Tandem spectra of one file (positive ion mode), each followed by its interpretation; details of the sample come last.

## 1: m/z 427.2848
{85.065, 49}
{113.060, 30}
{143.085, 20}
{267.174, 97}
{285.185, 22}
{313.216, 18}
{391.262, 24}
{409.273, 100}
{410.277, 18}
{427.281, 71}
Ion formula C27H39O4+; adduct and structure open. It comes off at 4.9 min.
Peaks: 427.281 C27H39O4+ precursor; 409.273 C27H37O3+ (H2O lost); 391.262 C27H35O2+ (2 H2O lost); 313.216 C21H29O2+; 285.185 C19H25O2+; 267.174 C19H23O+; 143.085 C11H11+; 113.060 C6H9O2+; 85.065 C5H9O+

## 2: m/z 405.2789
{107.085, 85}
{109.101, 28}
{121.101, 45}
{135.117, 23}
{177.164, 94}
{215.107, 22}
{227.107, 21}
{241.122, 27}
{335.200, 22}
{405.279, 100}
Formula only (level 4): ion C28H37O2+; adduct uncertain. It comes off at 4.9 min.
Peaks: 405.279 C28H37O2+ precursor; 335.200 C23H27O2+ (C5H10 lost); 241.122 C16H17O2+; 227.107 C15H15O2+; 215.107 C14H15O2+; 177.164 C13H21+; 135.117 C10H15+; 109.101 C8H13+; 107.085 C8H11+

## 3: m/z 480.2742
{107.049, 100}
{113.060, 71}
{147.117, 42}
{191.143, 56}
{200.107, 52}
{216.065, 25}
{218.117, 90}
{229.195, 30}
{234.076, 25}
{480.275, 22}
Likely formula C29H37NO5 ([M+H]+, ion C29H38NO5+). It comes off at 5.1 min.
Peaks: 480.275 C29H38NO5+ precursor; 234.076 C12H12NO4+; 229.195 C17H25+; 218.117 C13H16NO2+; 216.065 C12H10NO3+; 200.107 C13H14NO+; 191.143 C13H19O+; 147.117 C11H15+; 113.060 C6H9O2+; 107.049 C7H7O+

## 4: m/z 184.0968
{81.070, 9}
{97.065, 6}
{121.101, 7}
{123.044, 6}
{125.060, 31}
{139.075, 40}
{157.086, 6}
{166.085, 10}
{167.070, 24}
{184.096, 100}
Ion formula C9H14NO3+; adduct and structure open. It comes off at 5.1 min.
Peaks: 184.096 C9H14NO3+ precursor; 167.070 C9H11O3+ (NH3 lost); 166.085 C9H12NO2+ (H2O lost); 157.086 C8H13O3+ (HCN lost); 139.075 C8H11O2+ (CH3NO lost); 125.060 C7H9O2+ (C2H5NO lost); 123.044 C7H7O2+ (C2H7NO lost); 97.065 C6H9O+ (C3H5NO2 lost); 81.070 C6H9+

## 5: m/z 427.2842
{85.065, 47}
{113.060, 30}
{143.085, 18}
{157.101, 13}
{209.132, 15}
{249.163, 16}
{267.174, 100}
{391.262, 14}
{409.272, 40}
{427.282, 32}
Ion formula C27H39O4+; adduct and structure open. Class: Steroids and steroid derivatives. It comes off at 5.2 min.
Peaks: 427.282 C27H39O4+ precursor; 409.272 C27H37O3+ (H2O lost); 391.262 C27H35O2+ (2 H2O lost); 267.174 C19H23O+; 249.163 C19H21+; 209.132 C16H17+; 157.101 C12H13+; 143.085 C11H11+; 113.060 C6H9O2+; 85.065 C5H9O+

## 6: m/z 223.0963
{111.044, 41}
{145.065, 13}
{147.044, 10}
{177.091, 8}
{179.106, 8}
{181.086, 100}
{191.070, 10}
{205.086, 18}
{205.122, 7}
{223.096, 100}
Ion formula C12H15O4+; adduct and structure open. It comes off at 5.0 min.
Peaks: 223.096 C12H15O4+ precursor; 205.086 C12H13O3+ (H2O lost); 191.070 C11H11O3+ (CH4O lost); 181.086 C10H13O3+ (C2H2O lost); 179.106 C11H15O2+ (CO2 lost); 177.091 C11H13O2+ (CH2O2 lost); 147.044 C9H7O2+ (C3H8O2 lost); 145.065 C10H9O+ (C2H6O3 lost); 111.044 C6H7O2+

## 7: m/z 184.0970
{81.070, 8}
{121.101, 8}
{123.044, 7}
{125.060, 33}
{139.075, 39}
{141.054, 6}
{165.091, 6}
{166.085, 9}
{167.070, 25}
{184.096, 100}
Ion formula C9H14NO3+; adduct and structure open. It comes off at 4.9 min.
Peaks: 184.096 C9H14NO3+ precursor; 167.070 C9H11O3+ (NH3 lost); 166.085 C9H12NO2+ (H2O lost); 141.054 C7H9O3+ (C2H5N lost); 139.075 C8H11O2+ (CH3NO lost); 125.060 C7H9O2+ (C2H5NO lost); 123.044 C7H7O2+ (C2H7NO lost); 81.070 C6H9+

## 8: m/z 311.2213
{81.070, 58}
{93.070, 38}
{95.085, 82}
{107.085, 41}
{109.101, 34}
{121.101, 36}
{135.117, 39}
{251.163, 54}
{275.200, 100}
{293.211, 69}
Ion formula C18H31O4+; adduct and structure open. It comes off at 5.3 min.
Peaks: 293.211 C18H29O3+ (H2O lost); 275.200 C18H27O2+ (2 H2O lost); 251.163 C15H23O3+ (C3H8O lost); 135.117 C10H15+; 109.101 C8H13+; 107.085 C8H11+; 95.085 C7H11+; 93.070 C7H9+; 81.070 C6H9+

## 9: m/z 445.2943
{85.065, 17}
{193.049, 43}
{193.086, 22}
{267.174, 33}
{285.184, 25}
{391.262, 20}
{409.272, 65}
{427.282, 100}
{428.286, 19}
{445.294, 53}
Ion formula C27H41O5+; adduct and structure open. It comes off at 5.3 min.
Peaks: 445.294 C27H41O5+ precursor; 427.282 C27H39O4+ (H2O lost); 409.272 C27H37O3+ (2 H2O lost); 391.262 C27H35O2+ (3 H2O lost); 285.184 C19H25O2+; 267.174 C19H23O+; 193.086 C11H13O3+; 193.049 C10H9O4+; 85.065 C5H9O+

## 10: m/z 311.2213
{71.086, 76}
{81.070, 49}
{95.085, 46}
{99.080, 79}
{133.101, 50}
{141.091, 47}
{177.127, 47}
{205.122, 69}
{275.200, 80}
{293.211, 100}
Ion formula C18H31O4+; adduct and structure open. It comes off at 5.0 min.
Peaks: 293.211 C18H29O3+ (H2O lost); 275.200 C18H27O2+ (2 H2O lost); 177.127 C12H17O+; 141.091 C8H13O2+; 133.101 C10H13+; 99.080 C6H11O+; 95.085 C7H11+; 81.070 C6H9+; 71.086 C5H11+

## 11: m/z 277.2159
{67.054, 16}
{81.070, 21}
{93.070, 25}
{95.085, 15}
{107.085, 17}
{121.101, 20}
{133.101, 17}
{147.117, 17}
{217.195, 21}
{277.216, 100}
Ion formula C18H29O2+; adduct and structure open. Class: Fatty Acyls. It comes off at 5.4 min.
Peaks: 277.216 C18H29O2+ precursor; 217.195 C16H25+ (C2H4O2 lost); 147.117 C11H15+; 133.101 C10H13+; 107.085 C8H11+; 95.085 C7H11+; 93.070 C7H9+; 81.070 C6H9+; 67.054 C5H7+

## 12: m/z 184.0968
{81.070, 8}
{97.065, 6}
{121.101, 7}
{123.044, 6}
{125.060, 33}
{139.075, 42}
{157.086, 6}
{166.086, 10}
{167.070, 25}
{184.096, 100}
Ion formula C9H14NO3+; adduct and structure open. It comes off at 5.3 min.
Peaks: 184.096 C9H14NO3+ precursor; 167.070 C9H11O3+ (NH3 lost); 166.086 C9H12NO2+ (H2O lost); 157.086 C8H13O3+ (HCN lost); 139.075 C8H11O2+ (CH3NO lost); 125.060 C7H9O2+ (C2H5NO lost); 123.044 C7H7O2+ (C2H7NO lost); 97.065 C6H9O+ (C3H5NO2 lost); 81.070 C6H9+

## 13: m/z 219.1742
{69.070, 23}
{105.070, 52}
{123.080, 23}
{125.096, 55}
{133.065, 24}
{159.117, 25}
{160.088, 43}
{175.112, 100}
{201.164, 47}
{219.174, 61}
Ion formula C15H23O+; adduct and structure open. It comes off at 5.0 min.
Peaks: 219.174 C15H23O+ precursor; 201.164 C15H21+ (H2O lost); 175.112 C12H15O+ (C3H8 lost); 159.117 C12H15+ (C3H8O lost); 133.065 C9H9O+ (C6H14 lost); 125.096 C8H13O+ (C7H10 lost); 123.080 C8H11O+ (C7H12 lost); 105.070 C8H9+; 69.070 C5H9+

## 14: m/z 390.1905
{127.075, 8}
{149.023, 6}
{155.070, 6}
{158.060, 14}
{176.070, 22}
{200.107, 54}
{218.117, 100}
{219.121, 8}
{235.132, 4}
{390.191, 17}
Ion formula C21H28NO6+; adduct and structure open. Class: Benzene and substituted derivatives. It comes off at 5.3 min.
Peaks: 390.191 C21H28NO6+ precursor; 235.132 C14H19O3+; 218.117 C13H16NO2+; 200.107 C13H14NO+; 176.070 C10H10NO2+; 158.060 C10H8NO+; 155.070 C8H11O3+; 149.023 C8H5O3+; 127.075 C7H11O2+

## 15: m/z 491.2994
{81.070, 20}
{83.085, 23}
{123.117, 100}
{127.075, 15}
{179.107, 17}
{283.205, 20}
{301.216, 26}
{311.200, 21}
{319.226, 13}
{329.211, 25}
Ion formula C28H43O7+; adduct and structure open. Another ion of the same compound would help confirm this. It comes off at 5.0 min.
Peaks: 329.211 C21H29O3+; 319.226 C20H31O3+; 311.200 C21H27O2+; 301.216 C20H29O2+; 283.205 C20H27O+; 179.107 C11H15O2+; 127.075 C7H11O2+; 123.117 C9H15+; 83.085 C6H11+; 81.070 C6H9+

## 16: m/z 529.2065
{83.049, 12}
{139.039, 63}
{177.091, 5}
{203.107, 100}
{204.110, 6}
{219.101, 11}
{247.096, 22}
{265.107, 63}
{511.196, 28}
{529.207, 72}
Ion formula C28H33O10+; adduct and structure open. It comes off at 4.9 min.
Peaks: 529.207 C28H33O10+ precursor; 511.196 C28H31O9+ (H2O lost); 265.107 C14H17O5+; 247.096 C14H15O4+; 219.101 C13H15O3+; 203.107 C13H15O2+; 177.091 C11H13O2+; 139.039 C7H7O3+; 83.049 C5H7O+

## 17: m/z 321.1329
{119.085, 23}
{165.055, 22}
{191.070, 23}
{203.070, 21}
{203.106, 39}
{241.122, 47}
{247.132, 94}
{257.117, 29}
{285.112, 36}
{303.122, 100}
Likely formula C17H20O6 ([M+H]+, ion C17H21O6+). It comes off at 5.0 min.
Peaks: 303.122 C17H19O5+ (H2O lost); 285.112 C17H17O4+ (2 H2O lost); 257.117 C16H17O3+ (CH2O2 + H2O lost); 247.132 C15H19O3+ (C2H2O3 lost); 241.122 C16H17O2+ (CH4O4 lost); 203.106 C13H15O2+; 203.070 C12H11O3+; 191.070 C11H11O3+; 165.055 C9H9O3+; 119.085 C9H11+

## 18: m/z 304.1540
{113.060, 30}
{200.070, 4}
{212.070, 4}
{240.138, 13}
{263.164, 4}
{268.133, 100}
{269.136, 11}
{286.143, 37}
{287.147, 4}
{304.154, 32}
Ion formula C17H22NO4+; adduct and structure open. It comes off at 5.0 min.
Peaks: 304.154 C17H22NO4+ precursor; 286.143 C17H20NO3+ (H2O lost); 268.133 C17H18NO2+ (2 H2O lost); 240.138 C16H18NO+ (CH2O2 + H2O lost); 113.060 C6H9O2+

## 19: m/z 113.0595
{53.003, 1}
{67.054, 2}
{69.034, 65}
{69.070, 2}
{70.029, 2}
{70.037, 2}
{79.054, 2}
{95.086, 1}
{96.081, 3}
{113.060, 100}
Ion formula C6H9O2+; adduct and structure open. Possibly an in-source product of scan 18. It comes off at 5.1 min.
Peaks: 113.060 C6H9O2+ precursor; 69.034 C4H5O+ (C2H4O lost)

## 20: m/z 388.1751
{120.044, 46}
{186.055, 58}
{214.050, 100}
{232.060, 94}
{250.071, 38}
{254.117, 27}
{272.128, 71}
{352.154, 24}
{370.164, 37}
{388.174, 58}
Ion formula C21H26NO6+; adduct and structure open. It comes off at 5.3 min.
Peaks: 388.174 C21H26NO6+ precursor; 370.164 C21H24NO5+ (H2O lost); 352.154 C21H22NO4+ (2 H2O lost); 272.128 C16H18NO3+; 254.117 C16H16NO2+; 250.071 C12H12NO5+; 232.060 C12H10NO4+; 214.050 C12H8NO3+; 186.055 C11H8NO2+; 120.044 C7H6NO+

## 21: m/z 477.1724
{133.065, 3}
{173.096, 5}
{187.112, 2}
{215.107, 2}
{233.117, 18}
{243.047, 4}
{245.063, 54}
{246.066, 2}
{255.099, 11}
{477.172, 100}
Likely formula C22H30O10 ([M+Na]+, ion C22H30NaO10+). It comes off at 4.9 min.
Peaks: 477.172 C22H30NaO10+ precursor; 255.099 C14H16NaO3+; 245.063 C8H14NaO7+; 243.047 C8H12NaO7+; 233.117 C14H17O3+; 215.107 C14H15O2+; 173.096 C12H13O+; 133.065 C9H9O+

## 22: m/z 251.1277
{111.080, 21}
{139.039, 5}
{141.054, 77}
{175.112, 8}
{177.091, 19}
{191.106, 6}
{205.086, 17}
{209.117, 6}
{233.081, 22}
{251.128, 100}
Ion formula C14H19O4+; adduct and structure open. It comes off at 4.9 min.
Peaks: 251.128 C14H19O4+ precursor; 209.117 C12H17O3+ (C2H2O lost); 205.086 C12H13O3+ (C2H6O lost); 191.106 C12H15O2+ (C2H4O2 lost); 177.091 C11H13O2+ (C3H6O2 lost); 175.112 C12H15O+ (C2H4O3 lost); 141.054 C7H9O3+; 139.039 C7H7O3+; 111.080 C7H11O+

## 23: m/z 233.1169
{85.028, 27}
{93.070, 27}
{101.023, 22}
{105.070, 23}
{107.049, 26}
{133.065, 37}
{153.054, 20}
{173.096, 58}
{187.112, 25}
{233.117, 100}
Ion formula C14H17O3+; adduct and structure open. It comes off at 5.4 min.
Peaks: 233.117 C14H17O3+ precursor; 187.112 C13H15O+ (CH2O2 lost); 173.096 C12H13O+ (C2H4O2 lost); 153.054 C8H9O3+ (C6H8 lost); 133.065 C9H9O+; 107.049 C7H7O+; 105.070 C8H9+; 101.023 C4H5O3+; 93.070 C7H9+; 85.028 C4H5O2+

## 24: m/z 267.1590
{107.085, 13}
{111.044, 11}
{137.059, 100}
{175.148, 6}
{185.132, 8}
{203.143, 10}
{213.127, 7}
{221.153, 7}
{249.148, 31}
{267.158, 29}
Ion formula C15H23O4+; adduct and structure open. It comes off at 5.3 min.
Peaks: 267.158 C15H23O4+ precursor; 249.148 C15H21O3+ (H2O lost); 221.153 C14H21O2+ (CH2O2 lost); 213.127 C15H17O+ (3 H2O lost); 203.143 C14H19O+ (CH2O2 + H2O lost); 185.132 C14H17+ (CH6O4 lost); 175.148 C13H19+ (C2H4O4 lost); 137.059 C8H9O2+; 111.044 C6H7O2+; 107.085 C8H11+

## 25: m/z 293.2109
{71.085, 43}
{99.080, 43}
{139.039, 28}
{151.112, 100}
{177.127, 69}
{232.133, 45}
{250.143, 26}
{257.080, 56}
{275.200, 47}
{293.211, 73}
Ion formula C18H29O3+; adduct and structure open. It comes off at 5.3 min.
Peaks: 293.211 C18H29O3+ precursor; 275.200 C18H27O2+ (H2O lost); 177.127 C12H17O+; 151.112 C10H15O+; 139.039 C7H7O3+; 99.080 C6H11O+; 71.085 C5H11+

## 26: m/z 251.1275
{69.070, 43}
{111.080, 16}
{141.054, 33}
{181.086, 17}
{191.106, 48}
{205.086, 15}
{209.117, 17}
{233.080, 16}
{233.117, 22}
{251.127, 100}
Likely formula C14H18O4 ([M+H]+, ion C14H19O4+). It comes off at 5.1 min.
Possible structures (probability): Phomapyrone G, COc1cc(C(C)=CC2(C)OC2C)oc(=O)c1C as [M+H]+ (8%); COc1cc(C(C)(O)C=C(C)C(C)O)oc(=O)c1C as [M+H-H2O]+ (5%); other (87%)
Peaks: 251.127 C14H19O4+ precursor; 233.117 C14H17O3+ (H2O lost); 209.117 C12H17O3+ (C2H2O lost); 205.086 C12H13O3+ (C2H6O lost); 191.106 C12H15O2+ (C2H4O2 lost); 181.086 C10H13O3+ (C4H6O lost); 141.054 C7H9O3+; 111.080 C7H11O+; 69.070 C5H9+

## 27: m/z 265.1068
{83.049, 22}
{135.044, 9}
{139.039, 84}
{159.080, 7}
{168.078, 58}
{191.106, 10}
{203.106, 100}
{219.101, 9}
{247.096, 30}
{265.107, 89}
Ion formula C14H17O5+; adduct and structure open. It comes off at 5.2 min.
Peaks: 265.107 C14H17O5+ precursor; 247.096 C14H15O4+ (H2O lost); 219.101 C13H15O3+ (CH2O2 lost); 203.106 C13H15O2+ (CH2O3 lost); 191.106 C12H15O2+ (C2H2O3 lost); 168.078 C9H12O3+•; 159.080 C11H11O+; 139.039 C7H7O3+; 135.044 C8H7O2+; 83.049 C5H7O+

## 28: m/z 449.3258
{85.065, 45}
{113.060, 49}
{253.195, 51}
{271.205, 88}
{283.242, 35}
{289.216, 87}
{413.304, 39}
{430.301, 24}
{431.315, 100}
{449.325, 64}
Ion formula C27H45O5+; adduct and structure open. Class: Steroids and steroid derivatives. It comes off at 5.3 min.
Peaks: 449.325 C27H45O5+ precursor; 431.315 C27H43O4+ (H2O lost); 413.304 C27H41O3+ (2 H2O lost); 289.216 C19H29O2+; 283.242 C21H31+; 271.205 C19H27O+; 113.060 C6H9O2+; 85.065 C5H9O+

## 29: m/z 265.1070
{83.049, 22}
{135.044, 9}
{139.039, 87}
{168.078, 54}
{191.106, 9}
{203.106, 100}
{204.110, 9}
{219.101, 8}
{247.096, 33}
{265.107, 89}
Ion formula C14H17O5+; adduct and structure open. It comes off at 5.0 min.
Peaks: 265.107 C14H17O5+ precursor; 247.096 C14H15O4+ (H2O lost); 219.101 C13H15O3+ (CH2O2 lost); 203.106 C13H15O2+ (CH2O3 lost); 191.106 C12H15O2+ (C2H2O3 lost); 168.078 C9H12O3+•; 139.039 C7H7O3+; 135.044 C8H7O2+; 83.049 C5H7O+

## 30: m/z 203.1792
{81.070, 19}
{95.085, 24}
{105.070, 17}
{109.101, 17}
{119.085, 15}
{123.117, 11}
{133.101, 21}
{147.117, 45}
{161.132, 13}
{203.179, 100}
Ion formula C15H23+; adduct and structure open. It comes off at 5.1 min.
Peaks: 203.179 C15H23+ precursor; 161.132 C12H17+ (C3H6 lost); 147.117 C11H15+ (C4H8 lost); 133.101 C10H13+ (C5H10 lost); 123.117 C9H15+ (C6H8 lost); 119.085 C9H11+ (C6H12 lost); 109.101 C8H13+ (C7H10 lost); 105.070 C8H9+ (C7H14 lost); 95.085 C7H11+; 81.070 C6H9+

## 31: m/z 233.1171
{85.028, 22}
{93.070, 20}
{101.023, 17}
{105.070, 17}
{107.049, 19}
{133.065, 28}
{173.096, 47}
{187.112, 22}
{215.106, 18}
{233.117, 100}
Ion formula C14H17O3+; adduct and structure open. It comes off at 5.0 min.
Peaks: 233.117 C14H17O3+ precursor; 215.106 C14H15O2+ (H2O lost); 187.112 C13H15O+ (CH2O2 lost); 173.096 C12H13O+ (C2H4O2 lost); 133.065 C9H9O+; 107.049 C7H7O+; 105.070 C8H9+; 101.023 C4H5O3+; 93.070 C7H9+; 85.028 C4H5O2+

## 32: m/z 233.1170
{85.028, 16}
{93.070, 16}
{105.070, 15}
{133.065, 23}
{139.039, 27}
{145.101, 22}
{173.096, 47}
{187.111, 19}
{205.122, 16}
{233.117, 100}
Ion formula C14H17O3+; adduct and structure open. It comes off at 5.2 min.
Peaks: 233.117 C14H17O3+ precursor; 205.122 C13H17O2+ (CO lost); 187.111 C13H15O+ (CH2O2 lost); 173.096 C12H13O+ (C2H4O2 lost); 145.101 C11H13+ (C3H4O3 lost); 139.039 C7H7O3+ (C7H10 lost); 133.065 C9H9O+; 105.070 C8H9+; 93.070 C7H9+; 85.028 C4H5O2+

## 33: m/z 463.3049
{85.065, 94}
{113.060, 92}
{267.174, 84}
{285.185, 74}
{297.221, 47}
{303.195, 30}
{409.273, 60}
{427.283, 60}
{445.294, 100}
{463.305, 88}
Ion formula C27H43O6+; adduct and structure open. It comes off at 5.0 min.
Peaks: 463.305 C27H43O6+ precursor; 445.294 C27H41O5+ (H2O lost); 427.283 C27H39O4+ (2 H2O lost); 409.273 C27H37O3+ (3 H2O lost); 303.195 C19H27O3+; 297.221 C21H29O+; 285.185 C19H25O2+; 113.060 C6H9O2+; 85.065 C5H9O+

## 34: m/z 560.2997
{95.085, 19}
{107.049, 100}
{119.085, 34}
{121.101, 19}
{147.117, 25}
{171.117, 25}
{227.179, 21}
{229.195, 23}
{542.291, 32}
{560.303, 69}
Best ion formula, uncertain: C34H42NO6+. It comes off at 5.2 min.
Peaks: 560.303 C34H42NO6+ precursor; 542.291 C34H40NO5+ (H2O lost); 229.195 C17H25+; 227.179 C17H23+; 171.117 C13H15+; 147.117 C11H15+; 119.085 C9H11+; 107.049 C7H7O+; 95.085 C7H11+

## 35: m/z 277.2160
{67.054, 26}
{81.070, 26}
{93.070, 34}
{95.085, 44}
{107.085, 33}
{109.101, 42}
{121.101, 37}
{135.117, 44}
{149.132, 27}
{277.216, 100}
Ion formula C18H29O2+; adduct and structure open. Class: Fatty Acyls. It comes off at 5.0 min.
Peaks: 277.216 C18H29O2+ precursor; 149.132 C11H17+; 135.117 C10H15+; 109.101 C8H13+; 107.085 C8H11+; 95.085 C7H11+; 93.070 C7H9+; 81.070 C6H9+; 67.054 C5H7+

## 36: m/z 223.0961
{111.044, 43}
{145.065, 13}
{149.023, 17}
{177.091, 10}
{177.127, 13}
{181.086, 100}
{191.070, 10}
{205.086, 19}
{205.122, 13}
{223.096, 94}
Ion formula C12H15O4+; adduct and structure open. It comes off at 5.2 min.
Peaks: 223.096 C12H15O4+ precursor; 205.086 C12H13O3+ (H2O lost); 191.070 C11H11O3+ (CH4O lost); 181.086 C10H13O3+ (C2H2O lost); 177.091 C11H13O2+ (CH2O2 lost); 149.023 C8H5O3+ (C4H10O lost); 145.065 C10H9O+ (C2H6O3 lost); 111.044 C6H7O2+

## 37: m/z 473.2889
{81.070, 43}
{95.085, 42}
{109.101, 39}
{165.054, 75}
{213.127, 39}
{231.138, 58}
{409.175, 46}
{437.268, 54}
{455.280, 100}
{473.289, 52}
Ion formula C28H41O6+; adduct and structure open. It comes off at 5.2 min.
Peaks: 473.289 C28H41O6+ precursor; 455.280 C28H39O5+ (H2O lost); 437.268 C28H37O4+ (2 H2O lost); 231.138 C15H19O2+; 213.127 C15H17O+; 165.054 C9H9O3+; 109.101 C8H13+; 95.085 C7H11+; 81.070 C6H9+

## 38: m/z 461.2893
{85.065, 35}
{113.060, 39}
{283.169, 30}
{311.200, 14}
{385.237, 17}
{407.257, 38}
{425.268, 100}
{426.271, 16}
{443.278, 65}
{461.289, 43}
Ion formula C27H41O6+; adduct and structure open. It comes off at 5.2 min.
Peaks: 461.289 C27H41O6+ precursor; 443.278 C27H39O5+ (H2O lost); 425.268 C27H37O4+ (2 H2O lost); 407.257 C27H35O3+ (3 H2O lost); 385.237 C24H33O4+ (C3H8O2 lost); 311.200 C21H27O2+; 283.169 C19H23O2+; 113.060 C6H9O2+; 85.065 C5H9O+

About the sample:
Organism: Alternaria
Acquired on: Q Exactive
Extract: ethyl acetate
Method: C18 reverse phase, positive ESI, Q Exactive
Material: fungal culture extract
Time: 3 weeks
Title: Chemical and Genetic Fungal Diversity
